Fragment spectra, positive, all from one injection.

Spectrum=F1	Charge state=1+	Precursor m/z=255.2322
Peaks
mz 69.0706 intens 0.58 C5H9+ / mz 81.0706 intens 0.92 C6H9+ / mz 83.0863 intens 0.60 C6H11+ / mz 95.0860 intens 1.00 C7H11+
mz 97.1019 intens 0.58 C7H13+ / mz 107.0860 intens 0.86 C8H11+ / mz 109.1017 intens 0.74 C8H13+ / mz 121.1016 intens 0.88 C9H13+
mz 135.1172 intens 0.58 C10H15+ / mz 239.2004 intens 0.56 C15H27O2+ loss of CH4
Assignment: The ion is C16H31O2+. RT 959 s.

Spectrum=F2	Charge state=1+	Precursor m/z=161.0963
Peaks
mz 87.0448 intens 0.11 / mz 101.0603 intens 0.27 / mz 105.0706 intens 0.21 C8H9+ loss of C3H4O / mz 119.0858 intens 0.18 C9H11+ loss of C2H2O
mz 125.0599 intens 0.23 / mz 125.9454 intens 0.05 / mz 129.0546 intens 0.20 / mz 133.0652 intens 0.45 C9H9O+ loss of C2H4
mz 133.1015 intens 0.07 C10H13+ loss of CO / mz 161.0963 intens 1.00 precursor
Assignment: The ion is C11H13O+. RT 960 s.
Chance of each structure for C11H14O2 [M+H-H2O]+: 3-(4-ethylphenyl)propanoic Acid, CCc1ccc(CCC(=O)O)cc1 (0.11); Ethyl 3-phenylpropionate, CCOC(=O)CCc1ccccc1 (0.04); none of these (0.85)

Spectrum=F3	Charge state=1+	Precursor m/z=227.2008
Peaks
mz 69.0707 intens 0.60 C5H9+ / mz 95.0861 intens 0.90 C7H11+ / mz 107.0861 intens 0.37 C8H11+ / mz 109.1017 intens 0.93 C8H13+
mz 121.1016 intens 0.69 C9H13+ / mz 123.1173 intens 0.45 C9H15+ / mz 135.1171 intens 0.65 / mz 149.1328 intens 0.64 C11H17+ loss of C3H10O2
mz 151.1484 intens 1.00 C11H19+ loss of C3H8O2 / mz 191.1798 intens 0.60 C14H23+ loss of 2 H2O
Assignment: The ion is C14H27O2+. RT 960 s.

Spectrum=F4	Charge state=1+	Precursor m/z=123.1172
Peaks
mz 56.9657 intens 0.04 / mz 57.0709 intens 0.05 C4H9+ loss of C5H6 / mz 67.0551 intens 0.28 C5H7+ loss of C4H8 / mz 79.0185 intens 0.05
mz 79.0550 intens 0.52 C6H7+ loss of C3H8 / mz 81.0706 intens 1.00 C6H9+ loss of C3H6 / mz 95.0497 intens 0.36 / mz 95.0862 intens 0.32 C7H11+ loss of C2H4
mz 105.0341 intens 0.06 / mz 123.1171 intens 0.47 precursor
Assignment: The ion is C9H15+. RT 960 s.

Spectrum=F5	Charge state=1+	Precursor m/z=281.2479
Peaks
mz 57.0709 intens 0.50 C4H9+ / mz 67.0551 intens 0.37 C5H7+ / mz 71.0864 intens 0.28 C5H11+ / mz 81.0706 intens 0.67 C6H9+
mz 83.0862 intens 0.35 C6H11+ / mz 95.0862 intens 1.00 C7H11+ / mz 99.0446 intens 0.46 C5H7O2+ / mz 109.1017 intens 0.61 C8H13+
mz 121.1015 intens 0.28 C9H13+ / mz 135.1172 intens 0.29 C10H15+
Assignment: The ion is C18H33O2+. RT 960 s.
Chance of each structure for C18H32O2 [M+H]+: octadec-9-ene-2,5-dione, CCCCCCCCC=CCCCC(=O)CCC(C)=O (0.06); none of these (0.94)

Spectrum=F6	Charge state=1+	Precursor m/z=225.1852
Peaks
mz 69.0707 intens 0.45 C5H9+ / mz 81.0705 intens 0.61 C6H9+ / mz 83.0862 intens 0.41 C6H11+ / mz 95.0862 intens 1.00 C7H11+
mz 109.1018 intens 0.85 C8H13+ / mz 119.0861 intens 0.57 C9H11+ / mz 123.1172 intens 0.43 C9H15+ / mz 137.0963 intens 0.43 C9H13O+ loss of C5H12O
mz 149.1327 intens 0.70 C11H17+ loss of C3H8O2 / mz 169.0859 intens 0.42
Assignment: The ion is C14H25O2+. RT 961 s.

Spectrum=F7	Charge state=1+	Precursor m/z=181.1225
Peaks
mz 81.0707 intens 0.16 C6H9+ / mz 93.0704 intens 0.20 C7H9+ loss of C4H8O2 / mz 107.0860 intens 0.26 C8H11+ loss of C3H6O2 / mz 121.1017 intens 0.49 C9H13+ loss of C2H4O2
mz 123.0809 intens 1.00 C8H11O+ loss of C3H6O / mz 135.1174 intens 0.09 C10H15+ loss of CH2O2 / mz 145.1013 intens 0.17 C11H13+ loss of 2 H2O / mz 163.1125 intens 0.34 C11H15O+ loss of H2O
mz 163.1483 intens 0.15 / mz 181.1222 intens 0.33 precursor
Assignment: The ion is C11H17O2+. RT 961 s.

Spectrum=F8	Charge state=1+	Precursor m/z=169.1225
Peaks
mz 81.0705 intens 0.57 C6H9+ loss of C4H8O2 / mz 93.0705 intens 0.26 C7H9+ loss of C3H8O2 / mz 95.0862 intens 0.34 C7H11+ loss of C3H6O2 / mz 107.0861 intens 0.71 C8H11+ loss of C2H6O2
mz 109.0652 intens 1.00 C7H9O+ loss of C3H8O / mz 109.1016 intens 0.38 C8H13+ loss of C2H4O2 / mz 111.0444 intens 0.23 C6H7O2+ loss of C4H10 / mz 123.0810 intens 0.39 C8H11O+ loss of C2H6O
mz 123.1173 intens 0.41 C9H15+ loss of CH2O2 / mz 151.1119 intens 0.30 C10H15O+ loss of H2O
Assignment: The ion is C10H17O2+. RT 962 s.

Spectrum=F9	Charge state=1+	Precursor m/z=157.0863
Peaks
mz 55.0552 intens 0.26 C4H7+ / mz 69.0707 intens 0.56 C5H9+ loss of C3H4O3 / mz 83.0863 intens 0.17 C6H11+ loss of C2H2O3 / mz 93.0704 intens 0.18 C7H9+ loss of CH2O2 + H2O
mz 97.0654 intens 0.29 C6H9O+ loss of C2H4O2 / mz 97.1018 intens 1.00 / mz 111.0812 intens 0.18 C7H11O+ loss of CH2O2 / mz 111.1174 intens 0.24
mz 121.1017 intens 0.17 / mz 139.1120 intens 0.28
Assignment: The ion is C8H13O3+. RT 962 s.

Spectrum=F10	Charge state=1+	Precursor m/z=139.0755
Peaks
mz 69.0707 intens 0.41 C5H9+ loss of C3H2O2 / mz 83.0498 intens 0.39 C5H7O+ loss of C3H4O / mz 93.0706 intens 0.99 C7H9+ loss of CH2O2 / mz 95.0499 intens 0.61 C6H7O+ loss of C2H4O
mz 97.0654 intens 0.52 C6H9O+ loss of C2H2O / mz 121.0290 intens 0.41 / mz 121.0400 intens 0.37 / mz 121.0652 intens 0.42 C8H9O+ loss of H2O
mz 121.1017 intens 0.47 / mz 139.0757 intens 1.00 precursor
Assignment: C8H11O2+; most likely C8H10O2 as [M+H]+. No structure assigned. RT 962 s.

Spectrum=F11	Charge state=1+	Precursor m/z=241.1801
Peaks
mz 69.0707 intens 0.20 C5H9+ / mz 81.0707 intens 0.20 C6H9+ / mz 93.0705 intens 0.20 C7H9+ / mz 95.0861 intens 0.38 C7H11+
mz 107.0860 intens 0.22 C8H11+ / mz 109.1017 intens 0.33 C8H13+ / mz 121.1016 intens 0.21 C9H13+ / mz 123.1172 intens 0.18 C9H15+
mz 149.1328 intens 1.00 C11H17+ loss of C3H8O3 / mz 167.1434 intens 0.56 C11H19O+ loss of C3H6O2
Assignment: The ion is C14H25O3+. RT 963 s.

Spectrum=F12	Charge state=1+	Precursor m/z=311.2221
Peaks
mz 69.0706 intens 0.39 C5H9+ / mz 81.0706 intens 0.68 C6H9+ / mz 95.0861 intens 0.81 C7H11+ / mz 107.0859 intens 0.42 C8H11+
mz 109.1017 intens 0.71 C8H13+ / mz 121.1015 intens 0.54 C9H13+ / mz 123.0809 intens 0.50 C8H11O+ / mz 125.0963 intens 0.38 C8H13O+
mz 275.2009 intens 1.00 C18H27O2+ loss of 2 H2O / mz 293.2121 intens 0.66 C18H29O3+ loss of H2O
Assignment: The ion is C18H31O4+. RT 963 s.

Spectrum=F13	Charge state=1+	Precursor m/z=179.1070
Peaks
mz 57.0707 intens 0.20 C4H9+ / mz 81.0706 intens 0.13 C6H9+ loss of C5H6O2 / mz 95.0861 intens 0.30 C7H11+ loss of C4H4O2 / mz 109.1016 intens 0.14 C8H13+ loss of C3H2O2
mz 119.0858 intens 0.59 C9H11+ loss of C2H4O2 / mz 121.1015 intens 0.32 C9H13+ loss of C2H2O2 / mz 137.0963 intens 0.24 C9H13O+ loss of C2H2O / mz 161.0962 intens 0.51 C11H13O+ loss of H2O
mz 161.1325 intens 0.28 / mz 179.1068 intens 1.00 precursor
Assignment: The ion is C11H15O2+. RT 963 s.

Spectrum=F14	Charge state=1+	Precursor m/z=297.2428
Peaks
mz 57.0708 intens 0.66 C4H9+ / mz 81.0706 intens 0.51 C6H9+ / mz 95.0497 intens 0.34 C6H7O+ / mz 95.0862 intens 0.68 C7H11+
mz 109.1017 intens 0.55 C8H13+ / mz 127.1120 intens 0.74 C8H15O+ / mz 135.1171 intens 0.45 C10H15+ / mz 279.2325 intens 1.00 C18H31O2+ loss of H2O
mz 281.0517 intens 0.54 / mz 283.0312 intens 0.49
Assignment: The ion is C18H33O3+. RT 964 s.

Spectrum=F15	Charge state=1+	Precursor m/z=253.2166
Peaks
mz 69.0707 intens 0.59 C5H9+ / mz 81.0706 intens 0.90 C6H9+ / mz 83.0864 intens 0.49 C6H11+ / mz 95.0862 intens 1.00 C7H11+
mz 97.1018 intens 0.43 C7H13+ / mz 109.1018 intens 0.63 C8H13+ / mz 121.1017 intens 0.55 C9H13+ / mz 123.1170 intens 0.38 C9H15+
mz 135.1174 intens 0.43 C10H15+ / mz 217.1951 intens 0.40 C16H25+ loss of 2 H2O
Assignment: The ion is C16H29O2+. RT 964 s.

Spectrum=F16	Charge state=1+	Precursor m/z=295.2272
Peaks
mz 67.0552 intens 0.52 C5H7+ / mz 81.0706 intens 0.70 C6H9+ / mz 95.0861 intens 0.98 C7H11+ / mz 97.1018 intens 0.57 C7H13+
mz 109.1017 intens 0.73 C8H13+ / mz 121.1013 intens 0.52 C9H13+ / mz 125.0967 intens 0.54 C8H13O+ / mz 147.1173 intens 0.53 C11H15+
mz 277.2177 intens 1.00 C18H29O2+ loss of H2O / mz 295.2276 intens 0.62 precursor
Assignment: The ion is C18H31O3+. RT 964 s.

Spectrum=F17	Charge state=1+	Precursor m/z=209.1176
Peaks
mz 107.0862 intens 0.24 C8H11+ / mz 109.1018 intens 0.23 C8H13+ / mz 121.1015 intens 0.26 C9H13+ loss of C3H4O3 / mz 123.1173 intens 0.21 C9H15+ loss of C3H2O3
mz 131.0857 intens 0.20 C10H11+ loss of C2H6O3 / mz 135.1171 intens 0.20 C10H15+ loss of C2H2O3 / mz 153.0911 intens 0.26 C9H13O2+ loss of C3H4O / mz 191.1070 intens 1.00 C12H15O2+ loss of H2O
mz 191.1434 intens 0.20 / mz 209.1163 intens 0.20 precursor
Assignment: The ion is C12H17O3+. RT 964 s.

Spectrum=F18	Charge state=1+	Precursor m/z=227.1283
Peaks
mz 69.0708 intens 0.74 C5H9+ / mz 83.0863 intens 0.49 C6H11+ / mz 95.0861 intens 1.00 C7H11+ / mz 109.1017 intens 0.93 C8H13+
mz 121.1015 intens 0.98 C9H13+ / mz 123.1172 intens 0.52 C9H15+ / mz 135.1172 intens 0.78 C10H15+ loss of C2H4O4 / mz 149.1328 intens 0.78 C11H17+ loss of CH2O4
mz 151.1484 intens 0.93 / mz 191.1797 intens 0.95
Assignment: C12H19O4+; most likely C12H18O4 as [M+H]+. No structure assigned. RT 964 s.

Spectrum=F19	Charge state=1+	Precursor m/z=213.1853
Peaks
mz 69.0708 intens 0.70 C5H9+ / mz 81.0706 intens 0.49 C6H9+ / mz 83.0862 intens 0.40 C6H11+ / mz 93.0706 intens 0.49 C7H9+
mz 95.0862 intens 0.62 C7H11+ / mz 107.0860 intens 0.54 C8H11+ / mz 121.1017 intens 0.67 / mz 123.1171 intens 0.84 C9H15+ loss of C4H10O2
mz 135.1172 intens 1.00 C10H15+ loss of C3H10O2 / mz 177.1643 intens 0.66 C13H21+ loss of 2 H2O
Assignment: The ion is C13H25O2+. RT 965 s.
Chance of each structure: 13-Hydroxytridecanoic acid, O=C(O)CCCCCCCCCCCCO as [M+H-H2O]+ (0.04); delta-Tridecalactone, CCCCCCCCC1CCCC(=O)O1 as [M+H]+ (0.04); 8-hydroxytridecanoic acid, CCCCCC(O)CCCCCCC(=O)O as [M+H-H2O]+ (0.03); none of these (0.89)

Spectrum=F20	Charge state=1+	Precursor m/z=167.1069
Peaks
mz 79.0549 intens 0.18 C6H7+ loss of C4H8O2 / mz 81.0706 intens 0.22 C6H9+ loss of C4H6O2 / mz 93.0705 intens 0.22 C7H9+ loss of C3H6O2 / mz 107.0859 intens 0.25 C8H11+ loss of C2H4O2
mz 111.0446 intens 0.59 C6H7O2+ loss of C4H8 / mz 121.0653 intens 0.26 C8H9O+ loss of C2H6O / mz 121.1016 intens 0.31 C9H13+ loss of CH2O2 / mz 131.0860 intens 0.17 C10H11+ loss of 2 H2O
mz 149.0963 intens 0.28 C10H13O+ loss of H2O / mz 167.1070 intens 1.00 precursor
Assignment: The ion is C10H15O2+. RT 965 s.

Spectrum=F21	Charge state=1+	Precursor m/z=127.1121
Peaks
mz 57.0345 intens 0.11 C3H5O+ loss of C5H10 / mz 57.0707 intens 0.10 C4H9+ loss of C4H6O / mz 67.0551 intens 0.22 C5H7+ loss of C3H8O / mz 69.0708 intens 0.22 C5H9+ loss of C3H6O
mz 71.0500 intens 0.15 C4H7O+ loss of C4H8 / mz 81.0706 intens 0.43 C6H9+ loss of C2H6O / mz 85.0654 intens 0.14 C5H9O+ loss of C3H6 / mz 109.0655 intens 0.21
mz 109.1017 intens 1.00 C8H13+ loss of H2O / mz 127.1121 intens 0.10 precursor
Assignment: The ion is C8H15O+. RT 966 s.

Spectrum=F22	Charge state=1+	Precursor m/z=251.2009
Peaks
mz 67.0553 intens 0.56 C5H7+ / mz 81.0345 intens 0.51 C5H5O+ / mz 81.0706 intens 1.00 C6H9+ / mz 93.0708 intens 0.43 C7H9+
mz 95.0861 intens 0.94 C7H11+ / mz 107.0865 intens 0.42 C8H11+ / mz 121.1020 intens 0.51 C9H13+ / mz 191.1066 intens 0.96
mz 233.1551 intens 0.70 / mz 251.2010 intens 0.70 precursor
Assignment: C16H27O2+; most likely C16H26O2 as [M+H]+. No structure assigned. RT 966 s.

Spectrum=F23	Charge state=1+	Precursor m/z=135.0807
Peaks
mz 59.0503 intens 0.13 C3H7O+ loss of C6H4 / mz 73.0656 intens 0.98 / mz 79.0549 intens 0.19 C6H7+ loss of C3H4O / mz 89.0603 intens 0.19
mz 91.0553 intens 0.09 C7H7+ loss of C2H4O / mz 93.0708 intens 0.17 C7H9+ loss of C2H2O / mz 95.0497 intens 0.31 C6H7O+ loss of C3H4 / mz 107.0497 intens 1.00 C7H7O+ loss of C2H4
mz 107.0860 intens 0.48 C8H11+ loss of CO / mz 135.0809 intens 0.45 precursor
Assignment: The ion is C9H11O+. RT 966 s.

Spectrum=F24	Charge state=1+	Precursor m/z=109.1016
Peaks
mz 54.9453 intens 0.03 / mz 55.0551 intens 0.05 C4H7+ loss of C4H6 / mz 67.0551 intens 1.00 C5H7+ loss of C3H6 / mz 79.0548 intens 0.19 C6H7+ loss of C2H6
mz 81.0343 intens 0.67 / mz 81.0706 intens 0.46 C6H9+ loss of C2H4 / mz 82.0660 intens 0.05 / mz 109.1016 intens 0.84 precursor
Assignment: The ion is C8H13+. RT 967 s.

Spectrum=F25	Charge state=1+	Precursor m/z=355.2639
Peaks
mz 81.0706 intens 0.08 C6H9+ / mz 95.0860 intens 0.12 C7H11+ / mz 119.0859 intens 0.08 C9H11+ / mz 121.1015 intens 0.08 C9H13+
mz 145.1019 intens 0.11 C11H13+ / mz 147.1172 intens 0.08 C11H15+ / mz 159.1173 intens 0.11 C12H15+ / mz 213.1641 intens 0.14 C16H21+
mz 241.1949 intens 0.09 C18H25+ / mz 355.2638 intens 1.00 precursor
Assignment: The ion is C24H35O2+. RT 969 s.

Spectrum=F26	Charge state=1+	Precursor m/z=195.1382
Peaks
mz 79.0550 intens 0.27 C6H7+ / mz 81.0706 intens 0.31 C6H9+ / mz 93.0705 intens 0.41 C7H9+ / mz 95.0862 intens 0.24 C7H11+
mz 107.0862 intens 0.31 C8H11+ loss of C4H8O2 / mz 121.1015 intens 0.25 C9H13+ loss of C3H6O2 / mz 135.1171 intens 1.00 C10H15+ loss of C2H4O2 / mz 145.0286 intens 0.44
mz 177.0551 intens 0.88 / mz 177.1644 intens 0.27
Assignment: The ion is C12H19O2+. RT 969 s.

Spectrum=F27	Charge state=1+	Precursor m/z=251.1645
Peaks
mz 57.0709 intens 0.15 C4H9+ / mz 59.0501 intens 0.10 C3H7O+ / mz 81.0342 intens 0.12 C5H5O+ / mz 81.0708 intens 0.15 C6H9+
mz 95.0862 intens 0.12 C7H11+ / mz 109.1017 intens 0.10 C8H13+ / mz 179.1074 intens 0.20 C11H15O2+ loss of C4H8O / mz 191.1071 intens 1.00 C12H15O2+ loss of C3H8O
mz 233.1540 intens 0.45 C15H21O2+ loss of H2O / mz 251.1646 intens 0.34 precursor
Assignment: The ion is C15H23O3+. RT 969 s.

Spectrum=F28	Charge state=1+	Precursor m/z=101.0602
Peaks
mz 53.0395 intens 0.02 / mz 55.0552 intens 0.85 C4H7+ loss of CH2O2 / mz 59.0501 intens 0.26 C3H7O+ loss of C2H2O / mz 59.0613 intens 0.08
mz 60.0453 intens 0.03 / mz 83.0499 intens 1.00 C5H7O+ loss of H2O / mz 101.0603 intens 0.34 precursor
Assignment: C5H9O2+; most likely C5H8O2 as [M+H]+. No structure assigned. Class: Lactones. RT 970 s.
Chance of each structure for C5H8O2 [M+H]+: Gamma-Valerolactone, CC1CCC(=O)O1 (0.27); 4-ethyloxetan-2-one, CCC1CC(=O)O1 (0.04); 5-valerolactone, O=C1CCCCO1 (0.04); pent-2-enoic acid, CCC=CC(=O)O (0.04); none of these (0.61)

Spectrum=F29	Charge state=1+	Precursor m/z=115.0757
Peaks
mz 55.0552 intens 0.16 C4H7+ loss of C2H4O2 / mz 57.0344 intens 0.04 C3H5O+ loss of C3H6O / mz 59.0500 intens 0.06 C3H7O+ loss of C3H4O / mz 69.0707 intens 1.00 C5H9+ loss of CH2O2
mz 70.0659 intens 0.06 / mz 71.0298 intens 0.05 / mz 73.0657 intens 0.20 C4H9O+ loss of C2H2O / mz 93.0373 intens 0.04
mz 97.0654 intens 0.29 C6H9O+ loss of H2O / mz 115.0759 intens 0.15 precursor
Assignment: C6H11O2+; most likely C6H10O2 as [M+H]+. No structure assigned. RT 970 s.

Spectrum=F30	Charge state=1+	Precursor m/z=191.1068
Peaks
mz 59.0500 intens 0.15 C3H7O+ / mz 85.0291 intens 0.88 C4H5O2+ / mz 99.0809 intens 0.09 C6H11O+ loss of C6H4O / mz 105.0702 intens 0.09 C8H9+ loss of C4H6O2
mz 108.9047 intens 0.51 / mz 131.0858 intens 0.06 C10H11+ loss of C2H4O2 / mz 145.1015 intens 1.00 C11H13+ loss of CH2O2 / mz 146.0602 intens 0.52
mz 149.9310 intens 0.34 / mz 191.1071 intens 0.49 precursor
Assignment: The ion is C12H15O2+. RT 970 s.

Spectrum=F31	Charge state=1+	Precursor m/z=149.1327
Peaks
mz 59.0500 intens 0.24 / mz 73.0656 intens 0.50 / mz 79.0549 intens 0.11 C6H7+ loss of C5H10 / mz 81.0705 intens 0.21 C6H9+ loss of C5H8
mz 87.0449 intens 0.07 / mz 93.0704 intens 0.52 C7H9+ loss of C4H8 / mz 107.0862 intens 0.45 C8H11+ loss of C3H6 / mz 108.9046 intens 0.24
mz 121.1016 intens 0.40 C9H13+ loss of C2H4 / mz 149.1327 intens 1.00 precursor
Assignment: The ion is C11H17+. RT 971 s.
Chance of each structure for C11H18O [M+H-H2O]+: Nopol, CC1(C)C2CC=C(CCO)C1C2 (0.08); 3-[(1S)-4-methylcyclohex-3-en-1-yl]but-2-en-1-ol, CC1=CCC(C(C)=CCO)CC1 (0.05); none of these (0.87)

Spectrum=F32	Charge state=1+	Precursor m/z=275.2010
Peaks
mz 93.0706 intens 0.12 C7H9+ / mz 95.0864 intens 0.25 C7H11+ / mz 105.0707 intens 0.14 C8H9+ / mz 107.0862 intens 0.12 C8H11+
mz 121.1018 intens 0.26 C9H13+ / mz 133.1019 intens 0.32 C10H13+ / mz 145.1017 intens 0.15 C11H13+ / mz 147.1173 intens 0.13 C11H15+
mz 159.1178 intens 0.13 C12H15+ / mz 275.2018 intens 1.00 precursor
Assignment: The ion is C18H27O2+. RT 972 s.

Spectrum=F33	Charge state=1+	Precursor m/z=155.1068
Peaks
mz 67.0551 intens 0.54 C5H7+ loss of C4H8O2 / mz 69.0708 intens 0.19 C5H9+ loss of C4H6O2 / mz 81.0706 intens 0.75 C6H9+ loss of C3H6O2 / mz 93.0704 intens 0.22 C7H9+ loss of C2H6O2
mz 95.0499 intens 0.20 C6H7O+ loss of C3H8O / mz 95.0861 intens 1.00 C7H11+ loss of C2H4O2 / mz 97.0654 intens 0.23 C6H9O+ loss of C3H6O / mz 109.1017 intens 0.91 C8H13+ loss of CH2O2
mz 137.0965 intens 0.31 C9H13O+ loss of H2O / mz 155.1074 intens 0.20 precursor
Assignment: C9H15O2+; most likely C9H14O2 as [M+H]+. No structure assigned. RT 973 s.
Chance of each structure for C9H14O2 [M+H]+: 5-pent-1-enyloxolan-2-one, CCCC=CC1CCC(=O)O1 (0.21); none of these (0.79)

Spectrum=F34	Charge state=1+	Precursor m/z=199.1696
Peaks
mz 55.0551 intens 0.19 C4H7+ / mz 69.0707 intens 1.00 C5H9+ / mz 81.0706 intens 0.23 C6H9+ / mz 83.0863 intens 0.40 C6H11+
mz 93.0703 intens 0.18 C7H9+ / mz 97.1019 intens 0.20 C7H13+ / mz 111.1173 intens 0.62 C8H15+ loss of C4H8O2 / mz 121.1016 intens 0.22 C9H13+ loss of C3H10O2
mz 140.0476 intens 0.28 / mz 199.1698 intens 0.23 precursor
Assignment: The ion is C12H23O2+. RT 974 s.

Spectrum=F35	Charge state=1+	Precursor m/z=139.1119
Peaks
mz 69.0707 intens 0.52 C5H9+ loss of C4H6O / mz 83.0498 intens 0.49 C5H7O+ loss of C4H8 / mz 83.0863 intens 0.39 C6H11+ loss of C3H4O / mz 93.0705 intens 0.87 C7H9+ loss of C2H6O
mz 95.0499 intens 0.87 C6H7O+ loss of C3H8 / mz 95.0862 intens 0.37 C7H11+ loss of C2H4O / mz 97.0655 intens 0.59 C6H9O+ loss of C3H6 / mz 121.0400 intens 0.36
mz 121.1015 intens 0.60 C9H13+ loss of H2O / mz 139.1120 intens 1.00 precursor
Assignment: The ion is C9H15O+. RT 974 s.

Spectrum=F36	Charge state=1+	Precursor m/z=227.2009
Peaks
mz 69.0707 intens 0.77 C5H9+ / mz 83.0862 intens 0.46 C6H11+ / mz 95.0861 intens 0.81 C7H11+ / mz 107.0860 intens 0.45 C8H11+
mz 109.1016 intens 0.92 C8H13+ / mz 121.1015 intens 0.77 C9H13+ / mz 123.1172 intens 1.00 C9H15+ / mz 135.1171 intens 0.59
mz 151.1484 intens 0.95 C11H19+ loss of C3H8O2 / mz 191.1796 intens 0.61 C14H23+ loss of 2 H2O
Assignment: C14H27O2+; most likely C14H26O2 as [M+H]+. No structure assigned. RT 976 s.

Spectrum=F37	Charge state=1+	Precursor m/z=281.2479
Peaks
mz 57.0709 intens 0.39 C4H9+ / mz 71.0499 intens 0.32 C4H7O+ / mz 71.0864 intens 0.45 C5H11+ / mz 81.0705 intens 0.95 C6H9+
mz 85.1018 intens 0.36 C6H13+ / mz 95.0861 intens 1.00 C7H11+ / mz 99.0446 intens 0.55 C5H7O2+ / mz 107.0860 intens 0.33 C8H11+
mz 109.1019 intens 0.54 C8H13+ / mz 121.1017 intens 0.43 C9H13+
Assignment: The ion is C18H33O2+. RT 976 s.

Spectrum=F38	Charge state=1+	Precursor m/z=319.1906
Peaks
mz 109.1018 intens 0.13 C8H13+ / mz 149.0964 intens 0.19 C10H13O+ / mz 163.0753 intens 0.16 C10H11O2+ / mz 165.0911 intens 1.00 C10H13O2+
mz 177.0912 intens 0.18 C11H13O2+ / mz 189.0912 intens 0.16 C12H13O2+ / mz 203.1070 intens 0.42 C13H15O2+ / mz 283.1695 intens 0.24 C19H23O2+ loss of 2 H2O
mz 301.1817 intens 0.27 C19H25O3+ loss of H2O / mz 319.1895 intens 0.13 precursor
Assignment: The ion is C19H27O4+. RT 977 s.

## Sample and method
Species: Mus musculus
Instrument: Q-Exactive
Study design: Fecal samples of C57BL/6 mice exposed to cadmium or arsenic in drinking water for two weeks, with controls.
Sample: time: 2 weeks exposure; medium: drinking water; strain: C57BL/6; method: nanoLC Q-Exactive positive DDA; material: feces
Study: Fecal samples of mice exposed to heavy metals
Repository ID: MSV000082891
